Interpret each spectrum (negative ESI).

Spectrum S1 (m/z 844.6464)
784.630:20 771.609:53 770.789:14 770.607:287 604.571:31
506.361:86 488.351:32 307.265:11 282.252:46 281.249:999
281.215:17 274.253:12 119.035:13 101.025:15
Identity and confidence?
No confident match or formula. Retention 15.9 min. Energy setting: 30.

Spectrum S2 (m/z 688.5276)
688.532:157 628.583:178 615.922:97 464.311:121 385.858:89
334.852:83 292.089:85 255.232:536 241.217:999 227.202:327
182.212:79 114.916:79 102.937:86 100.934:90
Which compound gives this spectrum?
Not annotated. Retention 15.9 min. Energy setting: 30.

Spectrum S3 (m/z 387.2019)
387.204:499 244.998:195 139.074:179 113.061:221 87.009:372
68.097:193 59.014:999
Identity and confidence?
The ion is C19H31O8-. Confidence 0.99. Retention 15.9 min. Energy setting: 30.
Annotated peaks: 59.014 = C2H3O2-; 87.009 = C3H3O3-; 113.061 = C6H9O2-; 387.204 = C19H31O8- (precursor)

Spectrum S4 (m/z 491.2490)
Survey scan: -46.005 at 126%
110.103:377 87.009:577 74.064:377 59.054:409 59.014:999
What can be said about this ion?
The ion is C23H39O11-. Another ion of the same compound would help confirm this. Confidence 0.94. Retention 15.9 min. Energy setting: 30.
Annotated peaks: 59.014 = C2H3O2-; 87.009 = C3H3O3-

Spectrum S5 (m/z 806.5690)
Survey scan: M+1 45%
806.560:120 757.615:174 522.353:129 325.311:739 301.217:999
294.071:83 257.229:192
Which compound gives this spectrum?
C46H81NO8P-; most likely C46H82NO8P as [M-H]-. No structure assigned. Confidence 0.98. Retention 15.9 min. Energy setting: 30.
Annotated peaks: 301.217 = C20H29O2-; 325.311 = C21H41O2-

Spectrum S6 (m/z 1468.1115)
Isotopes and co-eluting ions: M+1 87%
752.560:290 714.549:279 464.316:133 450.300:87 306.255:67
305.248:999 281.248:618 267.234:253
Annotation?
No confident match or formula. Retention 15.9 min. Energy setting: 30.

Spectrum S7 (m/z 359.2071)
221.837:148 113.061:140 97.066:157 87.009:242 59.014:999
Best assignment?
The ion is C18H31O7-. Confidence 0.98. Retention 15.9 min. Energy setting: 30.
Annotated peaks: 59.014 = C2H3O2-; 87.009 = C3H3O3-; 97.066 = C6H9O-; 113.061 = C6H9O2-

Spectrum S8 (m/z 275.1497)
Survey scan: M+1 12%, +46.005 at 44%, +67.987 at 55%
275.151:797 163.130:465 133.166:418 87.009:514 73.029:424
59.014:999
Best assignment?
The ion is C13H23O6-. Confidence 0.92. Retention 15.9 min. Energy setting: 30.
Annotated peaks: 59.014 = C2H3O2-; 73.029 = C3H5O2-; 87.009 = C3H3O3- loss of C10H20O3; 275.151 = C13H23O6- (precursor)

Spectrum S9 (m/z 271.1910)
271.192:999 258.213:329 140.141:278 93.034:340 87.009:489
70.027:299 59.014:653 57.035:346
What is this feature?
The ion is C15H27O4-. Confidence 0.94. Retention 15.9 min. Energy setting: 30.
Annotated peaks: 57.035 = C3H5O-; 59.014 = C2H3O2-; 87.009 = C3H3O3- loss of C12H24O; 93.034 = C6H5O- loss of C9H22O3; 271.192 = C15H27O4- (precursor)

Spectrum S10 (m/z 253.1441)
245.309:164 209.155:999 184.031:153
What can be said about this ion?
The ion is C14H21O4-. Confidence 1.00. Retention 15.9 min. Energy setting: 30.
Annotated peaks: 209.155 = C13H21O2- loss of CO2

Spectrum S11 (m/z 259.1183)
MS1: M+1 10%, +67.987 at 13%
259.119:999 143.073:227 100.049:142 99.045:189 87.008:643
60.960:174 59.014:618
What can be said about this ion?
The ion is C12H19O6-. Confidence 1.00. Retention 15.9 min. Energy setting: 30.
Annotated peaks: 59.014 = C2H3O2-; 87.008 = C3H3O3- loss of C9H16O3; 99.045 = C5H7O2- loss of C7H12O4; 259.119 = C12H19O6- (precursor)

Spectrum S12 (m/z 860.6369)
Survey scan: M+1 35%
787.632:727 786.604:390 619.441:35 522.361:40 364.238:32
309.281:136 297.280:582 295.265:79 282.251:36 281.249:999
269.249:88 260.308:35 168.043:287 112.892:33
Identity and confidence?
Head-group and chain ions give phosphatidylcholine: PC 18:1_19:0, C45H88NO8P, [M+CH3COO]-. Chain lengths come from the fragments; sn-positions and double-bond positions are open. Retention 15.9 min. Energy setting: 30.
Annotated peaks: 168.043 = C4H11NO4P-; 269.249 = C17H33O2-; 281.249 = C18H33O2-; 295.265 = C19H35O2-; 297.280 = C19H37O2-; 786.604 = C44H85NO8P- loss of C3H6O2

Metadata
Source: Caenorhabditis elegans
Instrument: Thermo Orbitrap ID-X Tribrid
Preparation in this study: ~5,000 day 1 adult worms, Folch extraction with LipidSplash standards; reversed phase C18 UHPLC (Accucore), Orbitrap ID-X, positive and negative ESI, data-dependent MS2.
Material: whole worms (day 1 adults)
Medium: NGM plates with OP50, 51 mM NaCl
Time: day 1 adult
Method: negative mode lipidomics, C18
Genotype: wild type
Project: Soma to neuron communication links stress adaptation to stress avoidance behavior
